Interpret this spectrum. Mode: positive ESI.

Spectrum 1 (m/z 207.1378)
85.027 / 14 [C4H5O2+], 107.094 / 14, 119.082 / 16, 121.097 / 16, 123.079 / 18 [C8H11O+ (loss of C5H8O)], 123.117 / 100 [C9H15+ (loss of C4H4O2)], 125.060 / 58 [C7H9O2+ (loss of C6H10)], 131.019 / 27, 143.097 / 16, 149.093 / 18, 153.090 / 21 [C9H13O2+ (loss of C4H6)], 165.131 / 24, 196.067 / 23, 207.138 / 96 [C13H19O2+ (precursor)]
Result: Composition C13H19O2+; not identified further. RT = 127 s.
Structure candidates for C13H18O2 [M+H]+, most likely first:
  0.10 CC(=O)C=C(O)C1=C(C)C=CCC1(C)C
  0.08 4-Oxo-b-ionone, CC(=O)C=CC1=C(C)C(=O)CCC1(C)C
  0.05 4-oxo-4-(2,6,6-trimethylcyclohex-2-en-1-yl)but-2-enal, CC1=CCCC(C)(C)C1C(=O)C=CC=O
  0.77 none of these
